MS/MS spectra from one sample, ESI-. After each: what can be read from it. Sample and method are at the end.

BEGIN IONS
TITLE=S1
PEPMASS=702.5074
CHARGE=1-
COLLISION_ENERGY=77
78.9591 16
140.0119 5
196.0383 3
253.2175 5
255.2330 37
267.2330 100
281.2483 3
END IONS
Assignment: Lipid: PE 16:0_17:1 (C38H74NO8P, [M-H]-). Elutes at 1.5 min.
Peaks:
  78.9591 O3P-
  140.0119 C2H7NO4P-
  253.2175 C16H29O2-
  255.2330 C16H31O2-
  267.2330 C17H31O2-

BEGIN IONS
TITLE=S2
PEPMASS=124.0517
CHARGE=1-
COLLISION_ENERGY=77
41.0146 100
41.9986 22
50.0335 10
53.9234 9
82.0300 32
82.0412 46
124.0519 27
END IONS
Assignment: Composition C5H6N3O-; not identified further. Estimated probability 1.00. Elutes at 1.5 min.
Peaks:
  41.9986 CNO- (loss of C4H6N2)
  82.0300 C4H4NO- (loss of CH2N2)
  82.0412 C3H4N3- (loss of C2H2O)
  124.0519 C5H6N3O- precursor

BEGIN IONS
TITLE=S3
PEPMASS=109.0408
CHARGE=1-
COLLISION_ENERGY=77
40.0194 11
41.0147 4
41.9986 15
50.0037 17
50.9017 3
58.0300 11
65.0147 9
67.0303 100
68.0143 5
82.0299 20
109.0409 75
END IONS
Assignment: Ion C5H5N2O-, likely [M-H]- of C5H6N2O; structure open. Estimated probability 0.99. Elutes at 1.5 min.
Structure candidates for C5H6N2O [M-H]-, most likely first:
  N-[(Z)-2-cyanoethenyl]acetamide, CC(=O)NC=CC#N, p=0.31
  N-(1-cyanoethenyl)acetamide, C=C(C#N)NC(C)=O, p=0.08
  other, p=0.61
Peaks:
  40.0194 C2H2N- (loss of C3H3NO)
  41.9986 CNO- (loss of C4H5N)
  50.0037 C3N- (loss of C2H5NO)
  65.0147 C3HN2- (loss of C2H4O)
  67.0303 C3H3N2- (loss of C2H2O)
  68.0143 C3H2NO- (loss of C2H3N)
  82.0299 C4H4NO- (loss of HCN)
  109.0409 C5H5N2O- precursor

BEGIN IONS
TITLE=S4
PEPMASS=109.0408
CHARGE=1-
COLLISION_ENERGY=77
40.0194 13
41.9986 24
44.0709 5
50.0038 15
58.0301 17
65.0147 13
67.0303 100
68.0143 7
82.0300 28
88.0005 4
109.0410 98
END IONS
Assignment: Ion C5H5N2O-, likely [M-H]- of C5H6N2O; structure open. Estimated probability 0.99. Elutes at 1.6 min.
Structure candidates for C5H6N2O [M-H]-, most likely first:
  N-[(Z)-2-cyanoethenyl]acetamide, CC(=O)NC=CC#N, p=0.31
  N-(1-cyanoethenyl)acetamide, C=C(C#N)NC(C)=O, p=0.08
  other, p=0.61
Peaks:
  40.0194 C2H2N- (loss of C3H3NO)
  41.9986 CNO- (loss of C4H5N)
  50.0038 C3N- (loss of C2H5NO)
  65.0147 C3HN2- (loss of C2H4O)
  67.0303 C3H3N2- (loss of C2H2O)
  68.0143 C3H2NO- (loss of C2H3N)
  82.0300 C4H4NO- (loss of HCN)
  109.0410 C5H5N2O- precursor

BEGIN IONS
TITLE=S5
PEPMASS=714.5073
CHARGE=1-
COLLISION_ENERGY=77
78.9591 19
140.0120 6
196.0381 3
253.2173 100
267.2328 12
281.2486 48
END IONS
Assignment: Fragments are those of a phosphatidylethanolamine. Mass fits PE 16:1_18:1, C39H74NO8P, as [M-H]-. Elutes at 1.5 min.
Peaks:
  78.9591 O3P-
  140.0120 C2H7NO4P-
  253.2173 C16H29O2-
  267.2328 C17H31O2-
  281.2486 C18H33O2-

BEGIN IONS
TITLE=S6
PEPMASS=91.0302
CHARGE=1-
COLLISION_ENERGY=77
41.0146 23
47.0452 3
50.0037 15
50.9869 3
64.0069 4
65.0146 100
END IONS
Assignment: Ion formula probably C5H3N2-. Estimated probability 0.67. Elutes at 1.5 min.
Peaks:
  50.0037 C3N- (loss of C2H3N)
  65.0146 C3HN2- (loss of C2H2)

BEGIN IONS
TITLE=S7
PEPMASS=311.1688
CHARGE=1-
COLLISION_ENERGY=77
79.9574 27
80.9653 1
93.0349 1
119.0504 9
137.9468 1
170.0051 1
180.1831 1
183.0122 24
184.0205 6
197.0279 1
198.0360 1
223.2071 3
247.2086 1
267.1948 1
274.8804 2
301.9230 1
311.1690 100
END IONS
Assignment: Ion C17H27O3S-, likely [M-H]- of C17H28O3S; structure open. Class: Benzene and substituted derivatives. Estimated probability 1.00. Elutes at 1.5 min.
Structure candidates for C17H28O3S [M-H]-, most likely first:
  4-undecan-3-ylbenzenesulfonic acid, CCCCCCCCC(CC)c1ccc(S(=O)(=O)O)cc1, p=0.14
  4-undecan-2-ylbenzenesulfonic acid, CCCCCCCCCC(C)c1ccc(S(=O)(=O)O)cc1, p=0.08
  other, p=0.78
Peaks:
  119.0504 C8H7O- (loss of C9H20O2S)
  183.0122 C8H7O3S- (loss of C9H20)
  184.0205 C8H8O3S-•
  223.2071 C15H27O- (loss of C2O2S)
  311.1690 C17H27O3S- precursor

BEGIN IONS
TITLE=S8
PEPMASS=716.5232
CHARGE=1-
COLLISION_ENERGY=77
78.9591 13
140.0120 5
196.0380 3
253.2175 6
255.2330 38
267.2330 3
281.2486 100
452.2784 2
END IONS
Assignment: PE 16:0_18:1, C39H76NO8P, [M-H]-; phosphatidylethanolamine by its class-specific fragments. Elutes at 1.5 min.
Peaks:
  78.9591 O3P-
  140.0120 C2H7NO4P-
  253.2175 C16H29O2-
  255.2330 C16H31O2-
  281.2486 C18H33O2-

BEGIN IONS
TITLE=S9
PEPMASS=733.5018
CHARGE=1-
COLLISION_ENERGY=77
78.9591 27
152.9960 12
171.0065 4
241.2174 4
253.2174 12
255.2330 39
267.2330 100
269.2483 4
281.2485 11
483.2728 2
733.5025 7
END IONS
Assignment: Lipid: PG 16:0_17:1 (C39H75O10P, [M-H]-). Elutes at 1.6 min.
Peaks:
  78.9591 O3P-
  152.9960 C3H6O5P-
  241.2174 C15H29O2-
  253.2174 C16H29O2-
  255.2330 C16H31O2-
  267.2330 C17H31O2-
  269.2483 C17H33O2-
  281.2485 C18H33O2-
  733.5025 C39H74O10P- precursor

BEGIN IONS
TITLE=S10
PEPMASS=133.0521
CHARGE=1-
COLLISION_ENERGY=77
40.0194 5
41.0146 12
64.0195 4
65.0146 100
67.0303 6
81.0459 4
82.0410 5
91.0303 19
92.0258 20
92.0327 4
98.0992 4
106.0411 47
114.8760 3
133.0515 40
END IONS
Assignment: Composition C6H5N4-; not identified further. Estimated probability 1.00. Elutes at 1.5 min.
Peaks:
  40.0194 C2H2N- (loss of C4H3N3)
  64.0195 C4H2N- (loss of C2H3N3)
  65.0146 C3HN2- (loss of C3H4N2)
  67.0303 C3H3N2- (loss of C3H2N2)
  91.0303 C5H3N2- (loss of CH2N2)
  92.0258 C4H2N3- (loss of C2H3N)
  106.0411 C5H4N3- (loss of HCN)
  133.0515 C6H5N4- precursor

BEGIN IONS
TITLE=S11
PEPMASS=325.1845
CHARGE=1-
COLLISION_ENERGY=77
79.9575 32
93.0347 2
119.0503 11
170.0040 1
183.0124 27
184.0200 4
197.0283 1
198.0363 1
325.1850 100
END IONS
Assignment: Ion C18H29O3S-, likely [M-H]- of C18H30O3S; structure open. Class: Benzene and substituted derivatives. Estimated probability 0.99. Elutes at 1.5 min.
Structure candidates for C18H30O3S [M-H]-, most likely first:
  4-dodecan-3-ylbenzenesulfonic acid, CCCCCCCCCC(CC)c1ccc(S(=O)(=O)O)cc1, p=0.14
  2-dodecan-3-ylbenzenesulfonic acid, CCCCCCCCCC(CC)c1ccccc1S(=O)(=O)O, p=0.05
  4-dodecan-2-ylbenzenesulfonic acid, CCCCCCCCCCC(C)c1ccc(S(=O)(=O)O)cc1, p=0.05
  other, p=0.76
Peaks:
  93.0347 C6H5O-
  119.0503 C8H7O-
  183.0124 C8H7O3S- (loss of C10H22)
  184.0200 C8H8O3S-•
  197.0283 C9H9O3S- (loss of C9H20)
  325.1850 C18H29O3S- precursor

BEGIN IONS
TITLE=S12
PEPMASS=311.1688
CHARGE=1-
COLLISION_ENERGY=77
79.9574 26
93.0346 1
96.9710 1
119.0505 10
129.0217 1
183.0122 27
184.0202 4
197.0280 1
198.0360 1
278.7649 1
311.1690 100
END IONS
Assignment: Ion C17H27O3S-, likely [M-H]- of C17H28O3S; structure open. Class: Benzene and substituted derivatives. Estimated probability 1.00. Elutes at 1.5 min.
Structure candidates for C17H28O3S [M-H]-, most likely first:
  4-undecan-3-ylbenzenesulfonic acid, CCCCCCCCC(CC)c1ccc(S(=O)(=O)O)cc1, p=0.14
  4-undecan-2-ylbenzenesulfonic acid, CCCCCCCCCC(C)c1ccc(S(=O)(=O)O)cc1, p=0.08
  other, p=0.78
Peaks:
  93.0346 C6H5O-
  119.0505 C8H7O- (loss of C9H20O2S)
  183.0122 C8H7O3S- (loss of C9H20)
  184.0202 C8H8O3S-•
  197.0280 C9H9O3S- (loss of C8H18)
  311.1690 C17H27O3S- precursor

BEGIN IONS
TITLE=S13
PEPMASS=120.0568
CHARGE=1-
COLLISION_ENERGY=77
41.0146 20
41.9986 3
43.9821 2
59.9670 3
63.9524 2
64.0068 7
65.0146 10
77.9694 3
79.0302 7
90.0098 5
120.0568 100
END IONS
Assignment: Composition C6H6N3-; not identified further. Estimated probability 1.00. Elutes at 1.5 min.
Peaks:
  64.0068 C3N2-•
  65.0146 C3HN2- (loss of C3H5N)
  79.0302 C4H3N2- (loss of C2H3N)
  90.0098 C4N3- (loss of C2H6)
  120.0568 C6H6N3- precursor

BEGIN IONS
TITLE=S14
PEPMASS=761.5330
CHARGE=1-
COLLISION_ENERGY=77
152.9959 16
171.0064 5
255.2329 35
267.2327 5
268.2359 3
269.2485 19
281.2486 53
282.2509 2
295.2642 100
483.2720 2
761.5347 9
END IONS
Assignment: Level 3: PG 35:1 | C41H79O10P | [M-H]-. Elutes at 1.5 min.
Peaks:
  152.9959 C3H6O5P-
  171.0064 C3H8O6P-
  255.2329 C16H31O2-
  267.2327 C17H31O2-
  269.2485 C17H33O2-
  281.2486 C18H33O2-
  295.2642 C19H35O2-
  761.5347 C41H78O10P- precursor

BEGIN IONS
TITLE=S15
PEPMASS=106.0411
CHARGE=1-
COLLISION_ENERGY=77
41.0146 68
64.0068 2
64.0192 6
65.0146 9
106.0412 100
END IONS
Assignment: Ion C5H4N3-, likely [M-H]- of C5H5N3; structure open. Estimated probability 0.90. Elutes at 1.6 min.
Structure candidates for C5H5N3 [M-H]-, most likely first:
  5-ethynyl-1H-imidazol-2-amine, C#Cc1cnc(N)[nH]1, p=0.11
  CC(CC#N)=NC#N (in silico), p=0.04
  other, p=0.85
Peaks:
  64.0192 C4H2N- (loss of CH2N2)
  65.0146 C3HN2- (loss of C2H3N)
  106.0412 C5H4N3- precursor

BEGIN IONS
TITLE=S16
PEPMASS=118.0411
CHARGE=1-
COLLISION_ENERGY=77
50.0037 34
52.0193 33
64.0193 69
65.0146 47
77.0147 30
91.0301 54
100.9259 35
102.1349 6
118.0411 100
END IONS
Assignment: Composition C6H4N3-; not identified further. Estimated probability 1.00. Elutes at 1.5 min.
Peaks:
  50.0037 C3N- (loss of C3H4N2)
  52.0193 C3H2N- (loss of C3H2N2)
  64.0193 C4H2N- (loss of C2H2N2)
  65.0146 C3HN2- (loss of C3H3N)
  77.0147 C4HN2- (loss of C2H3N)
  91.0301 C5H3N2- (loss of HCN)
  118.0411 C6H4N3- precursor

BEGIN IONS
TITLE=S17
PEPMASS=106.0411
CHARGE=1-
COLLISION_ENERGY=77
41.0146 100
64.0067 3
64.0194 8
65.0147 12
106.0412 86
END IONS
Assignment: Ion C5H4N3-, likely [M-H]- of C5H5N3; structure open. Estimated probability 0.90. Elutes at 1.5 min.
Structure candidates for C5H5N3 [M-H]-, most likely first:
  5-ethynyl-1H-imidazol-2-amine, C#Cc1cnc(N)[nH]1, p=0.06
  CC(CC#N)=NC#N (in silico), p=0.04
  other, p=0.90
Peaks:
  64.0194 C4H2N- (loss of CH2N2)
  65.0147 C3HN2- (loss of C2H3N)
  106.0412 C5H4N3- precursor

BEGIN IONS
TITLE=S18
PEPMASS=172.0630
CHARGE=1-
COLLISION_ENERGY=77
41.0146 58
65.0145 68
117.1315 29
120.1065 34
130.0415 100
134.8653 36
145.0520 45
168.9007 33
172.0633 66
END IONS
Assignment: Composition C8H6N5-; not identified further. Estimated probability 0.92. Elutes at 1.5 min.
Peaks:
  65.0145 C3HN2- (loss of C5H5N3)
  130.0415 C7H4N3- (loss of CH2N2)
  145.0520 C7H5N4- (loss of HCN)
  172.0633 C8H6N5- precursor

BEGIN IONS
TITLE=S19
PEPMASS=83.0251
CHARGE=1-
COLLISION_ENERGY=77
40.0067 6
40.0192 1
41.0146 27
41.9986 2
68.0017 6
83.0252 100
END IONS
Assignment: Composition C3H3N2O-; not identified further. Estimated probability 1.00. Elutes at 1.5 min.
Peaks:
  40.0192 C2H2N- (loss of HNCO)
  41.9986 CNO- (loss of C2H3N)
  68.0017 C2N2O-•
  83.0252 C3H3N2O- precursor

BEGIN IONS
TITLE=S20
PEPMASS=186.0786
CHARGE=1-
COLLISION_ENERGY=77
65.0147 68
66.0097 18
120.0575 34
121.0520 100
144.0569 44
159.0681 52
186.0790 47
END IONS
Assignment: Composition C9H8N5-; not identified further. Estimated probability 0.99. Elutes at 1.5 min.
Peaks:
  65.0147 C3HN2- (loss of C6H7N3)
  120.0575 C6H6N3- (loss of C3H2N2)
  121.0520 C5H5N4- (loss of C4H3N)
  144.0569 C8H6N3- (loss of CH2N2)
  159.0681 C8H7N4- (loss of HCN)
  186.0790 C9H8N5- precursor

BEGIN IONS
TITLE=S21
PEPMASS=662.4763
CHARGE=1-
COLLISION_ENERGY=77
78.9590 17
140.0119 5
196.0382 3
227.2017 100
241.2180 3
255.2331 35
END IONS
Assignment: Level 3: PE 14:0_16:0 | C35H70NO8P | [M-H]-. Elutes at 1.5 min.
Peaks:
  78.9590 O3P-
  140.0119 C2H7NO4P-
  227.2017 C14H27O2-
  255.2331 C16H31O2-

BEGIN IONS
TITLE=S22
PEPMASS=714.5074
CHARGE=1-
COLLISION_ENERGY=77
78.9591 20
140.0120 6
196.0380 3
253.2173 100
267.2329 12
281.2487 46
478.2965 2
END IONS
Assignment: Fragments are those of a phosphatidylethanolamine. Mass fits PE 16:1_18:1, C39H74NO8P, as [M-H]-. Elutes at 1.5 min.
Peaks:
  78.9591 O3P-
  140.0120 C2H7NO4P-
  253.2173 C16H29O2-
  267.2329 C17H31O2-
  281.2487 C18H33O2-

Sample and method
Organism or sample type: Escherichia coli
MS platform: Thermo Orbitrap Exploris 240
Treatment: untreated growth control
Strain: clinical isolate
Time: 2 h
Material: bacterial cell pellet
Sample metadata: timepoint: 2h; sample source: E coli bacteria medium supernatant
Title: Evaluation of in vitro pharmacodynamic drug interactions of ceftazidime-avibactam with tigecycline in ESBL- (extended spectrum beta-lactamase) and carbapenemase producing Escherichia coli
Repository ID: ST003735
